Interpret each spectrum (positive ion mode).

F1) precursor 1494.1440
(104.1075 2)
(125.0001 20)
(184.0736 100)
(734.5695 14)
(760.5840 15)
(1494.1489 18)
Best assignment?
No confident match or formula. RT 202 s.

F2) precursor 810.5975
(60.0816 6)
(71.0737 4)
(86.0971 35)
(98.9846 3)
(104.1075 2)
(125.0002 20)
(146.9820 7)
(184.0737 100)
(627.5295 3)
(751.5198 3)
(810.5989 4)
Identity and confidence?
Ion C46H85NO8P+, likely [M+H]+ of C46H84NO8P; structure open. Class: Glycerophospholipids. RT 203 s.
Peak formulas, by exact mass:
  60.0816 C3H10N+
  86.0971 C5H12N+
  125.0002 C2H6O4P+
  184.0737 C5H15NO4P+
  810.5989 precursor

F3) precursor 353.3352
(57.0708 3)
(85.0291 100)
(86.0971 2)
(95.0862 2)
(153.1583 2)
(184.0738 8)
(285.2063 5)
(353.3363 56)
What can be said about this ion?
Unassigned. RT 204 s.

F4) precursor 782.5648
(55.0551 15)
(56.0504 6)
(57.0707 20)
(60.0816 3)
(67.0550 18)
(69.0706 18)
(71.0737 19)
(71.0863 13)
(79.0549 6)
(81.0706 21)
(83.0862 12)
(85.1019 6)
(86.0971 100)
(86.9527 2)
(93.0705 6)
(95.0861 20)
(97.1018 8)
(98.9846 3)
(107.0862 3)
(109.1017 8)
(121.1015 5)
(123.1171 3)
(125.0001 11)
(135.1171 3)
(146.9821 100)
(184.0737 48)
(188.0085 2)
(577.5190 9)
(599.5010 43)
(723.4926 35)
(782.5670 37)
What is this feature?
Tentative composition C42H82NNaO8P+. Class: Glycerophospholipids. RT 204 s.
Peak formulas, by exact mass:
  55.0551 C4H7+
  56.0504 C3H6N+
  57.0707 C4H9+
  67.0550 C5H7+
  69.0706 C5H9+
  71.0863 C5H11+
  79.0549 C6H7+
  81.0706 C6H9+
  83.0862 C6H11+
  85.1019 C6H13+
  86.0971 C5H12N+
  93.0705 C7H9+
  95.0861 C7H11+
  97.1018 C7H13+
  109.1017 C8H13+
  121.1015 C9H13+
  146.9821 C2H5NaO4P+
  577.5190 C35H70NaO4+
  782.5670 precursor

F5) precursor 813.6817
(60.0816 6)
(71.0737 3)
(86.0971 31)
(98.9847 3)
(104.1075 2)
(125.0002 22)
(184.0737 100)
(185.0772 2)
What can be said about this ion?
Lipid: SM 42:2;O2 (C47H93N2O6P, [M+H]+). RT 205 s.
Peak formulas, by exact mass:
  60.0816 C3H10N+
  86.0971 C5H12N+
  125.0002 C2H6O4P+
  184.0737 C5H15NO4P+

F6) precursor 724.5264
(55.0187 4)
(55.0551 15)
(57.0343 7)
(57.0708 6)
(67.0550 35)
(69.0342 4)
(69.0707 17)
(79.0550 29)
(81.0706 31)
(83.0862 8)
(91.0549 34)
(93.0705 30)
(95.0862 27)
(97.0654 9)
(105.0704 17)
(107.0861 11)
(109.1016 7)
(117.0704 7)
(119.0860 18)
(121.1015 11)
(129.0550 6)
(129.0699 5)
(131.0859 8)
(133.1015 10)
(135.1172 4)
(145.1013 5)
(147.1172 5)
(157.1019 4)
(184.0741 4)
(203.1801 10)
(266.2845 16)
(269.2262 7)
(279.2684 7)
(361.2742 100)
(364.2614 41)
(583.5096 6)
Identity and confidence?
[M+H]+ of PE O-36:5, C41H74NO7P. RT 205 s.
Peak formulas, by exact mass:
  55.0187 C3H3O+
  55.0551 C4H7+
  57.0343 C3H5O+
  57.0708 C4H9+
  67.0550 C5H7+
  69.0342 C4H5O+
  69.0707 C5H9+
  79.0550 C6H7+
  81.0706 C6H9+
  83.0862 C6H11+
  91.0549 C7H7+
  93.0705 C7H9+
  95.0862 C7H11+
  97.0654 C6H9O+
  105.0704 C8H9+
  107.0861 C8H11+
  109.1016 C8H13+
  117.0704 C9H9+
  119.0860 C9H11+
  121.1015 C9H13+
  129.0550 C6H9O3+
  129.0699 C10H9+
  131.0859 C10H11+
  133.1015 C10H13+
  135.1172 C10H15+
  145.1013 C11H13+
  147.1172 C11H15+
  157.1019 C12H13+
  184.0741 C5H15NO4P+
  203.1801 C15H23+
  266.2845 C18H36N+
  279.2684 C19H35O+
  361.2742 C23H37O3+
  364.2614 C18H39NO4P+
  583.5096 C39H67O3+ (loss of C2H8NO4P)

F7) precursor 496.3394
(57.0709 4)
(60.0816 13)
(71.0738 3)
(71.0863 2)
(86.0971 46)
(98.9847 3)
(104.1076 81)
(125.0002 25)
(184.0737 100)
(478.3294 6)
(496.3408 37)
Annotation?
LPC 16:0, C24H50NO7P, [M+H]+; lysophosphatidylcholine by its class-specific fragments. RT 206 s.
Peak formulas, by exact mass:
  60.0816 C3H10N+
  86.0971 C5H12N+
  104.1076 C5H14NO+
  125.0002 C2H6O4P+
  184.0737 C5H15NO4P+
  478.3294 C24H49NO6P+ (loss of H2O)
  496.3408 precursor

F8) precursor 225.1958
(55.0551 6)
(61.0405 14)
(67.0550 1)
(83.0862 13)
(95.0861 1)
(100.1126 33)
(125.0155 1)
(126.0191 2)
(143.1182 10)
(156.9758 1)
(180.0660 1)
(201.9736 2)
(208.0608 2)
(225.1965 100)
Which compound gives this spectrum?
[M+H]+, C13H24N2O, O=C(NC1CCCCC1)NC1CCCCC1, Dicyclohexylurea [level 2]. Compound class: Organic acids and derivatives / Organic carbonic acids and derivatives. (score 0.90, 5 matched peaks). RT 207 s.
Peak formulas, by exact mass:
  55.0551 C4H7+ (loss of C9H18N2O)
  83.0862 C6H11+ from *C1CCCCC1
  100.1126 C6H14N+ from *NC1CCCCC1
  143.1182 C7H15N2O+ from *NC(=O)NC1CCCCC1
  225.1965 precursor

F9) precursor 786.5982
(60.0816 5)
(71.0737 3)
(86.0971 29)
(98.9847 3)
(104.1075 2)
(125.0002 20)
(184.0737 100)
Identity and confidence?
Fragments are those of a phosphatidylcholine. Mass fits PC 36:2, C44H84NO8P, as [M+H]+. Sum composition; the individual chains are not resolved. RT 207 s.
Peak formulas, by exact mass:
  60.0816 C3H10N+
  86.0971 C5H12N+
  125.0002 C2H6O4P+
  184.0737 C5H15NO4P+

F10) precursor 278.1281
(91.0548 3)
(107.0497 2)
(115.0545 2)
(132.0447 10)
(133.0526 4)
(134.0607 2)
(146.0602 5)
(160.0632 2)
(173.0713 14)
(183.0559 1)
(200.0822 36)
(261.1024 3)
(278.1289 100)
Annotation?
Formula C17H15N3O, ion [M+H]+. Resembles Coelenteramine (Nc1ncc(-c2ccc(O)cc2)nc1Cc1ccccc1) but not peak for peak; possibly an isomer. Belongs to Benzenoids > Phenols. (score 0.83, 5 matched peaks). RT 208 s.
Peak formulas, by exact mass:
  132.0447 C8H6NO+ (loss of C9H10N2)
  146.0602 C9H8NO+ (loss of C8H8N2)
  173.0713 C10H9N2O+ (loss of C7H7N)
  200.0822 C11H10N3O+ (loss of C6H6)
  261.1024 C17H13N2O+ (loss of NH3)
  278.1289 precursor

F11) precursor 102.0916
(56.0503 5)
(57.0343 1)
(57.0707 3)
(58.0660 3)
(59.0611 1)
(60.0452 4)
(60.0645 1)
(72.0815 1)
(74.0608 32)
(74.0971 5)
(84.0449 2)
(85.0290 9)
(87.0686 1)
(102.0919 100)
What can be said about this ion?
Ion formula C5H12NO+; adduct and structure open. Class: Carboxylic acids and derivatives. RT 208 s.
Peak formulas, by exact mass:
  56.0503 C3H6N+ (loss of C2H6O)
  57.0707 C4H9+ (loss of CH3NO)
  58.0660 C3H8N+ (loss of C2H4O)
  60.0452 C2H6NO+ (loss of C3H6)
  74.0608 C3H8NO+ (loss of C2H4)
  74.0971 C4H12N+ (loss of CO)
  102.0919 precursor

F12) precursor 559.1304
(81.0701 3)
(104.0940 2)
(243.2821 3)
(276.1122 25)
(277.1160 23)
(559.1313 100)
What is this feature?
Unknown. RT 210 s.

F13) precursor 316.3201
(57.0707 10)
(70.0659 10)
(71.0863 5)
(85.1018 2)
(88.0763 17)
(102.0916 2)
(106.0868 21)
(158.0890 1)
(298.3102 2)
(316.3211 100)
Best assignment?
Ion formula C19H42NO2+; adduct and structure open. RT 211 s.
Peak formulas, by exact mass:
  57.0707 C4H9+
  71.0863 C5H11+
  85.1018 C6H13+
  316.3211 precursor

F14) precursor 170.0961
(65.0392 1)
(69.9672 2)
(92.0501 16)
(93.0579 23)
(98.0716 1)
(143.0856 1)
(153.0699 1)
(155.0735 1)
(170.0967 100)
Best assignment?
Diphenylamine, C12H11N, [M+H]+, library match (level 2). SMILES c1ccc(Nc2ccccc2)cc1 Regioisomers cannot be ruled out by MS2. Belongs to Benzene and substituted derivatives. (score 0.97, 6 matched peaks). RT 211 s.
Peak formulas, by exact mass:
  65.0392 C5H5+ (loss of C7H7N)
  92.0501 C6H6N+ from *Nc1ccccc1
  93.0579 C6H7N+•
  143.0856 C11H11+ (loss of HCN)
  153.0699 C12H9+ (loss of NH3)
  170.0967 precursor

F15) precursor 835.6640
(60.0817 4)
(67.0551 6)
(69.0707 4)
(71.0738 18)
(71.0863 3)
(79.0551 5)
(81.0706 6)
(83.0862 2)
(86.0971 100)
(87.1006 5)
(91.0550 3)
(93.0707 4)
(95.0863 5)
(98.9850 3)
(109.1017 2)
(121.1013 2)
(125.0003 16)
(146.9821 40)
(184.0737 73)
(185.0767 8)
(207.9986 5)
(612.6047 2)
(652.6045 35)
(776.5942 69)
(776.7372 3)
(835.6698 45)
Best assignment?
Ion C47H93N2NaO6P+, likely [M+Na]+ of C47H93N2O6P; structure open. Class: Sphingolipids. RT 211 s.
Peak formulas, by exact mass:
  60.0817 C3H10N+
  67.0551 C5H7+
  69.0707 C5H9+
  79.0551 C6H7+
  81.0706 C6H9+
  86.0971 C5H12N+
  93.0707 C7H9+
  95.0863 C7H11+
  146.9821 C2H5NaO4P+
  207.9986 C3H8NNaO6P+
  776.5942 C44H84NNaO6P+ (loss of C3H9N)
  835.6698 precursor

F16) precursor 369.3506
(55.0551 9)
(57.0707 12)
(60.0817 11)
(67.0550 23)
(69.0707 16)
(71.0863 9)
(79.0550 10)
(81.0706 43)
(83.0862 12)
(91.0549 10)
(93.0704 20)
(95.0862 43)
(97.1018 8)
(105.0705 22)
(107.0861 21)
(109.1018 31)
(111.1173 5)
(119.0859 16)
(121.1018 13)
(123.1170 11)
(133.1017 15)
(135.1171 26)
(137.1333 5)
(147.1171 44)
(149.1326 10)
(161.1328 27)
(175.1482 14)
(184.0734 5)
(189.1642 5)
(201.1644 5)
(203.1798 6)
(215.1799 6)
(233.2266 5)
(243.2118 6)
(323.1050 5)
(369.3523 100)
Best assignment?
Ion formula C27H45+; adduct and structure open. Class: Steroids and steroid derivatives. RT 211 s.
Peak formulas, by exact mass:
  55.0551 C4H7+
  57.0707 C4H9+
  67.0550 C5H7+
  69.0707 C5H9+
  71.0863 C5H11+
  79.0550 C6H7+
  81.0706 C6H9+
  83.0862 C6H11+
  91.0549 C7H7+
  93.0704 C7H9+
  95.0862 C7H11+
  97.1018 C7H13+
  105.0705 C8H9+
  107.0861 C8H11+
  109.1018 C8H13+
  111.1173 C8H15+
  119.0859 C9H11+
  121.1018 C9H13+
  123.1170 C9H15+
  133.1017 C10H13+
  135.1171 C10H15+
  137.1333 C10H17+
  147.1171 C11H15+
  149.1326 C11H17+
  161.1328 C12H17+
  175.1482 C13H19+ (loss of C14H26)
  189.1642 C14H21+ (loss of C13H24)
  201.1644 C15H21+ (loss of C12H24)
  203.1798 C15H23+ (loss of C12H22)
  215.1799 C16H23+ (loss of C11H22)
  233.2266 C17H29+ (loss of C10H16)
  243.2118 C18H27+ (loss of C9H18)
  369.3523 precursor

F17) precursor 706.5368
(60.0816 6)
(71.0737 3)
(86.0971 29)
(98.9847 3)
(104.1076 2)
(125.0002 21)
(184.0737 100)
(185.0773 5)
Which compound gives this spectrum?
phosphatidylcholine; PC 30:0; C38H76NO8P; [M+H]+. Sum composition; the individual chains are not resolved. RT 211 s.
Peak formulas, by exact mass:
  60.0816 C3H10N+
  86.0971 C5H12N+
  125.0002 C2H6O4P+
  184.0737 C5H15NO4P+

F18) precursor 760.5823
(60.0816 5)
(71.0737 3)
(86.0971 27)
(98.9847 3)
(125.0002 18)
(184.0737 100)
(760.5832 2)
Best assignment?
Level 3: PC 34:1 | C42H82NO8P | [M+H]+. RT 212 s.
Peak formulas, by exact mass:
  60.0816 C3H10N+
  86.0971 C5H12N+
  125.0002 C2H6O4P+
  184.0737 C5H15NO4P+
  760.5832 precursor

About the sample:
Organism: Mus musculus
MS platform: Q Exactive Plus
Method: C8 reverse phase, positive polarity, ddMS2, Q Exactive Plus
Material: lung tissue
Health: influenza
Latitude and longitude as deposited: 35.19 N, 97.44 W
Treatment: influenza A virus infection
Extract: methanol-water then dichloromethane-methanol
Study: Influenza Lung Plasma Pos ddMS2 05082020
